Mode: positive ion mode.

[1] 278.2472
(93.0699, 3), (95.0855, 18) "C7H11+", (107.0854, 5) "C8H11+", (109.1011, 19) "C8H13+", (114.0912, 4), (121.1011, 9) "C9H13+", (123.1167, 19) "C9H15+", (128.1068, 5) "C7H14NO+", (133.1010, 5) "C10H13+", (135.1167, 11) "C10H15+", (137.1323, 11) "C10H17+", (142.1225, 5) "C8H16NO+", (145.1010, 4) "C11H13+", (147.1167, 6) "C11H15+", (149.1323, 12) "C11H17+", (151.1480, 5) "C11H19+", (156.1381, 4) "C9H18NO+", (159.1167, 5), (161.1323, 6) "C12H17+", (163.1479, 14) "C12H19+", (173.1322, 8), (177.1635, 10) "C13H21+", (187.1480, 7), (191.1427, 3), (233.2259, 5) "C17H29+", (243.2106, 41) "C18H27+", (261.2210, 100) "C18H29O+", (278.2474, 100) "precursor"
Call: Ion formula C18H32NO+; adduct and structure open. (p = 0.98). tR 17.6 min.

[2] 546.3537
(104.1070, 50) "C5H14NO+", (184.0732, 100) "C5H15NO4P+", (528.3446, 8) "C28H51NO6P+", (546.3550, 12) "precursor"
Call: Fragments are those of a lysophosphatidylcholine. Mass fits LPC 20:3, C28H52NO7P, as [M+H]+. tR 17.6 min.

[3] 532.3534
(319.1094, 4), (375.1713, 100) "C21H28O4P+", (431.2338, 85) "C25H36O4P+", (487.2963, 29) "C29H44O4P+", (532.3455, 5)
Call: C31H51NO4P+ fits the precursor and fragments; [M+H]+ of C31H50NO4P. Structure not assigned. tR 17.8 min.

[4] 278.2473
(95.0855, 18) "C7H11+", (107.0856, 5) "C8H11+", (109.1012, 17) "C8H13+", (114.0913, 4), (121.1011, 9) "C9H13+", (123.1167, 18) "C9H15+", (128.1069, 5) "C7H14NO+", (133.1010, 4) "C10H13+", (135.1167, 10) "C10H15+", (137.1324, 11) "C10H17+", (142.1225, 5) "C8H16NO+", (145.1011, 4) "C11H13+", (147.1167, 6) "C11H15+", (149.1324, 13) "C11H17+", (151.1479, 6) "C11H19+", (156.1382, 4) "C9H18NO+", (159.1167, 5), (161.1324, 5) "C12H17+", (163.1480, 14) "C12H19+", (170.1539, 3), (173.1323, 8), (177.1635, 10) "C13H21+", (187.1479, 7), (219.2108, 3), (233.2260, 5) "C17H29+", (243.2106, 44) "C18H27+", (261.2212, 100) "C18H29O+", (278.2476, 100) "precursor"
Call: Ion formula C18H32NO+; adduct and structure open. (p = 0.99). tR 18.6 min.

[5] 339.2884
(93.0699, 19) "C7H9+", (95.0856, 50) "C7H11+", (97.0648, 8) "C6H9O+", (97.1012, 38) "C7H13+", (99.0806, 2), (107.0855, 20) "C8H11+", (109.1011, 34) "C8H13+", (111.0804, 10) "C7H11O+", (111.1168, 16) "C8H15+", (121.1012, 48) "C9H13+", (123.1167, 14) "C9H15+", (125.0960, 7) "C8H13O+", (135.1168, 39) "C10H15+", (137.1323, 5) "C10H17+", (139.1116, 7) "C9H15O+", (149.1324, 20) "C11H17+", (151.1479, 4) "C11H19+", (153.1272, 5) "C10H17O+", (163.1479, 8) "C12H19+", (165.1636, 5) "C12H21+", (167.1435, 3) "C11H19O+", (170.1538, 4), (177.1632, 4) "C13H21+", (191.1795, 3) "C14H23+", (205.1946, 2) "C15H25+", (247.2420, 7) "C18H31+", (265.2525, 8) "C18H33O+", (339.2892, 100) "precursor"
Call: Ion formula C21H39O3+; adduct and structure open. (p = 1.00). tR 18.9 min.

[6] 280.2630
(95.0856, 7) "C7H11+", (97.1013, 4) "C7H13+", (109.1013, 8) "C8H13+", (114.0914, 4) "C6H12NO+", (121.1013, 4) "C9H13+", (123.1169, 6) "C9H15+", (128.1071, 5) "C7H14NO+", (133.1013, 4) "C10H13+", (135.1169, 4) "C10H15+", (137.1326, 3) "C10H17+", (142.1226, 4) "C8H16NO+", (147.1169, 4) "C11H15+", (149.1326, 5) "C11H17+", (151.1481, 4) "C11H19+", (156.1384, 4) "C9H18NO+", (161.1325, 4), (163.1481, 4) "C12H19+", (165.1637, 5) "C12H21+", (170.1542, 3) "C10H20NO+", (175.1483, 4), (179.1795, 4) "C13H23+", (184.1696, 3) "C11H22NO+", (189.1638, 3), (198.1852, 3) "C12H24NO+", (221.2266, 3) "C16H29+", (245.2265, 38) "C18H29+", (263.2374, 58) "C18H31O+", (280.2636, 100) "precursor"
Call: Ion formula C18H34NO+; adduct and structure open. (p = 1.00). tR 19.4 min.

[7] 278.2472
(95.0855, 17) "C7H11+", (107.0856, 5) "C8H11+", (109.1012, 15) "C8H13+", (121.1012, 8) "C9H13+", (123.1168, 12) "C9H15+", (128.1070, 4) "C7H14NO+", (131.0853, 4) "C10H11+", (133.1010, 4) "C10H13+", (135.1168, 10) "C10H15+", (137.1324, 10) "C10H17+", (142.1225, 4) "C8H16NO+", (145.1011, 4) "C11H13+", (147.1167, 5) "C11H15+", (149.1324, 11) "C11H17+", (151.1480, 6) "C11H19+", (156.1382, 4) "C9H18NO+", (159.1168, 5), (161.1324, 6) "C12H17+", (163.1480, 14) "C12H19+", (173.1323, 7), (177.1273, 4) "C12H17O+", (177.1636, 10) "C13H21+", (187.1480, 6), (219.2107, 4) "C16H27+", (233.2263, 6) "C17H29+", (243.2107, 41) "C18H27+", (261.2212, 82) "C18H29O+", (278.2477, 100) "precursor"
Call: Ion formula C18H32NO+; adduct and structure open. (p = 0.98). tR 19.7 min.

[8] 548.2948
(120.9659, 8), (184.0730, 46), (189.9870, 4) "C3H6NNaO5P+", (195.0023, 5) "C3H9NaO6P+", (207.9977, 29) "C3H8NNaO6P+", (341.3042, 36) "C21H41O3+", (443.2525, 26) "C21H41NaO6P+", (461.2628, 100) "C21H43NaO7P+", (548.2949, 14) "precursor"
Call: [M+Na]+ of LPS 18:0, C24H48NO9P. (p = 0.91). tR 19.7 min.

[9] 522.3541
(104.1070, 42) "C5H14NO+", (159.0650, 6) "C7H11O4+", (184.0731, 100) "C5H15NO4P+", (504.3444, 7) "C26H51NO6P+", (522.3550, 13) "precursor"
Call: Level 3: LPC 18:1 | C26H52NO7P | [M+H]+. tR 19.8 min.

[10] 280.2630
(95.0856, 7) "C7H11+", (97.1013, 4) "C7H13+", (109.1013, 7) "C8H13+", (111.1169, 2), (114.0914, 4) "C6H12NO+", (121.1013, 4) "C9H13+", (123.1169, 6) "C9H15+", (128.1070, 5) "C7H14NO+", (133.1012, 3) "C10H13+", (135.1169, 4) "C10H15+", (137.1325, 4) "C10H17+", (142.1226, 4) "C8H16NO+", (147.1169, 3) "C11H15+", (149.1326, 5) "C11H17+", (151.1482, 4) "C11H19+", (156.1384, 4) "C9H18NO+", (161.1325, 4), (163.1482, 5) "C12H19+", (165.1638, 6) "C12H21+", (170.1540, 3) "C10H20NO+", (175.1482, 4), (179.1795, 4) "C13H23+", (184.1696, 4) "C11H22NO+", (189.1638, 3), (198.1853, 3) "C12H24NO+", (245.2265, 37) "C18H29+", (263.2372, 60) "C18H31O+", (280.2635, 100) "precursor"
Call: Ion formula C18H34NO+; adduct and structure open. (p = 1.00). tR 20.5 min.

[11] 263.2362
(93.0700, 2) "C7H9+", (95.0856, 12) "C7H11+", (97.1012, 1) "C7H13+", (99.0805, 1) "C6H11O+", (105.0700, 1) "C8H9+", (107.0856, 2) "C8H11+", (109.1012, 13) "C8H13+", (111.0805, 1) "C7H11O+", (113.0961, 2) "C7H13O+", (119.0855, 2) "C9H11+", (121.1012, 4) "C9H13+", (123.1168, 9) "C9H15+", (127.1117, 1) "C8H15O+", (133.1012, 4) "C10H13+", (135.1169, 4) "C10H15+", (137.1325, 5) "C10H17+", (147.1168, 4) "C11H15+", (149.1325, 4) "C11H17+", (151.1482, 4) "C11H19+", (161.1324, 4) "C12H17+", (163.1481, 4) "C12H19+", (165.1637, 4) "C12H21+", (175.1481, 4) "C13H19+", (177.1637, 1) "C13H21+", (179.1795, 1) "C13H23+", (189.1638, 2) "C14H21+", (245.2263, 23) "C18H29+", (263.2371, 100) "precursor"
Call: Ion formula C18H31O+; adduct and structure open. Class: Fatty Acyls. (p = 1.00). tR 20.6 min.

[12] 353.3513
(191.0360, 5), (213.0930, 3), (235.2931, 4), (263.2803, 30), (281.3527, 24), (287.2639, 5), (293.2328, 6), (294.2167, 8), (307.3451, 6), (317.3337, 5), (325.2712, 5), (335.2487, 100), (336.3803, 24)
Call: Not annotated. tR 21.8 min.

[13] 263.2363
(93.0699, 2) "C7H9+", (95.0855, 13) "C7H11+", (97.1010, 1) "C7H13+", (99.0804, 1) "C6H11O+", (105.0698, 1) "C8H9+", (107.0855, 2) "C8H11+", (109.1011, 12) "C8H13+", (111.0803, 1) "C7H11O+", (113.0960, 1) "C7H13O+", (119.0854, 2) "C9H11+", (121.1011, 4) "C9H13+", (123.1167, 8) "C9H15+", (133.1011, 4) "C10H13+", (135.1167, 4) "C10H15+", (137.1323, 5) "C10H17+", (147.1167, 3) "C11H15+", (149.1324, 4) "C11H17+", (151.1480, 3) "C11H19+", (161.1323, 3) "C12H17+", (163.1480, 4) "C12H19+", (165.1635, 4) "C12H21+", (175.1479, 3) "C13H19+", (177.1636, 1) "C13H21+", (179.1794, 1) "C13H23+", (189.1635, 2) "C14H21+", (207.1743, 1) "C14H23O+", (245.2260, 21) "C18H29+", (263.2367, 100) "precursor"
Call: Ion formula C18H31O+; adduct and structure open. (p = 1.00). tR 21.9 min.

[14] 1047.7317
(104.1069, 72) "C5H14NO+", (184.0730, 100) "C5H15NO4P+", (506.3594, 18) "C26H53NO6P+", (524.3699, 91)
Call: Ion formula C52H109N2O14P2+; adduct and structure open. (p = 0.99). tR 23.0 min.

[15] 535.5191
(104.1069, 100) "C5H14NO+", (124.1189, 5), (145.9135, 4), (148.1704, 5), (184.0739, 5), (240.0996, 7), (256.2629, 34) "C16H34NO+", (261.3151, 4), (263.2384, 5), (270.2159, 4), (280.2631, 21) "C18H34NO+", (280.9792, 4), (321.2285, 5), (341.3009, 8), (399.3182, 4), (482.7741, 4), (490.3143, 12), (506.3599, 43), (508.3310, 6)
Call: Ion formula C34H67N2O2+; adduct and structure open. (p = 0.95). tR 23.1 min.
Chance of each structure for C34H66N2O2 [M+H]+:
N-[(E)-2-(hexadecanoylamino)ethenyl]hexadecanamide, CCCCCCCCCCCCCCCC(=O)NC=CNC(=O)CCCCCCCCCCCCCCC (0.14)
C=C(NC(=O)CCCCCCCCCCCCCCC)NC(=O)CCCCCCCCCCCCCCC (in silico) (0.04)
not listed (0.82)

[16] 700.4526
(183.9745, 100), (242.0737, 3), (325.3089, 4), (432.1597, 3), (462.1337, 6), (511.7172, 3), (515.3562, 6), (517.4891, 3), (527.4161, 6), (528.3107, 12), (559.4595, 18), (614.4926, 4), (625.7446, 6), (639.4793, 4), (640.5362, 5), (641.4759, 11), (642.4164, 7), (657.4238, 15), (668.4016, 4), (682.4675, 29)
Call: Unknown. tR 23.4 min.

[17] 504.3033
(120.9660, 4), (341.3044, 11) "C21H41O3+", (443.2528, 15) "C21H41NaO6P+", (461.2630, 100) "C21H43NaO7P+", (504.3049, 5) "precursor"
Call: LPE 18:0, C23H48NO7P, [M+Na]+ (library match). The spectrum gives chain length, not branching or attachment site. tR 23.5 min.

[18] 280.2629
(95.0855, 5) "C7H11+", (97.1012, 2) "C7H13+", (109.1011, 5) "C8H13+", (114.0912, 3) "C6H12NO+", (121.1011, 2) "C9H13+", (123.1167, 4) "C9H15+", (128.1069, 3) "C7H14NO+", (133.1010, 2) "C10H13+", (135.1168, 3) "C10H15+", (137.1324, 2) "C10H17+", (142.1225, 3) "C8H16NO+", (147.1168, 2) "C11H15+", (149.1324, 3) "C11H17+", (151.1481, 2) "C11H19+", (156.1383, 2) "C9H18NO+", (161.1323, 3), (163.1480, 3) "C12H19+", (165.1636, 3) "C12H21+", (170.1539, 2) "C10H20NO+", (175.1479, 2), (179.1794, 3) "C13H23+", (184.1692, 2) "C11H22NO+", (189.1634, 2), (198.1851, 2) "C12H24NO+", (221.2262, 1), (245.2261, 23) "C18H29+", (263.2369, 37) "C18H31O+", (280.2632, 100) "precursor"
Call: Ion formula C18H34NO+; adduct and structure open. (p = 1.00). tR 23.6 min.

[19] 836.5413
(651.5385, 100), (695.5886, 6), (738.5245, 6), (749.4830, 6), (777.5065, 6) "C44H74O9P+", (793.5070, 7), (800.4788, 5), (818.5289, 16) "C46H77NO9P+"
Call: Level 3: PS 40:6 | C46H78NO10P | [M+H]+. Sum composition; the individual chains are not resolved. tR 23.9 min.

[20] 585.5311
(90.8701, 4), (106.8514, 6), (107.0491, 34) "C7H7O+", (108.0525, 12), (110.1363, 5), (131.0849, 5) "C10H11+", (159.0802, 100) "C11H11O+", (160.0835, 42), (175.0155, 15), (187.8752, 5), (197.8348, 5), (231.0779, 17), (232.0809, 8), (260.8799, 4), (320.2158, 4), (322.2615, 8), (465.2399, 5), (467.3794, 4), (471.8864, 4), (484.1952, 9), (495.0661, 4), (540.2575, 8)
Call: Ion formula C36H70N2NaO2+; adduct and structure open. Another ion of the same compound would help confirm this. (p = 0.98). tR 24.0 min.

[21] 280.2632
(95.0856, 8) "C7H11+", (97.1012, 4) "C7H13+", (109.1012, 8) "C8H13+", (114.0913, 5) "C6H12NO+", (121.1012, 4) "C9H13+", (123.1168, 6) "C9H15+", (128.1069, 5) "C7H14NO+", (133.1012, 3) "C10H13+", (135.1168, 4) "C10H15+", (137.1324, 4) "C10H17+", (142.1226, 4) "C8H16NO+", (147.1169, 4) "C11H15+", (149.1325, 6) "C11H17+", (151.1482, 4) "C11H19+", (156.1383, 4) "C9H18NO+", (161.1324, 4), (163.1480, 4) "C12H19+", (165.1637, 6) "C12H21+", (170.1539, 3) "C10H20NO+", (175.1480, 4), (179.1794, 5) "C13H23+", (184.1695, 4) "C11H22NO+", (189.1637, 3), (198.1852, 3) "C12H24NO+", (221.2263, 3) "C16H29+", (245.2262, 40) "C18H29+", (263.2370, 63) "C18H31O+", (280.2632, 100) "precursor"
Call: Ion formula C18H34NO+; adduct and structure open. Class: Fatty Acyls. (p = 1.00). tR 24.7 min.

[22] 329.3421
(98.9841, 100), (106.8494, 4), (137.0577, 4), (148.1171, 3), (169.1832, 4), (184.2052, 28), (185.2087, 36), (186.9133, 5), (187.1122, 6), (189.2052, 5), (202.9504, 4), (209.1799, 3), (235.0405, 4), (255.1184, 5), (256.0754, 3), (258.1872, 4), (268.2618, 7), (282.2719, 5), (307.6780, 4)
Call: Unassigned. tR 25.3 min.

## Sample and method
Organism: Mus musculus
Acquired on: LTQ Orbitrap Velos
Run details: time: 2 days; material: brain cortex; treatment: wild-type West Nile virus; extract: MPLEx chloroform/methanol, lipid phase; method: LC-MS/MS lipidomics, positive mode, C18 150 mm; strain: C57BL/6J
Project: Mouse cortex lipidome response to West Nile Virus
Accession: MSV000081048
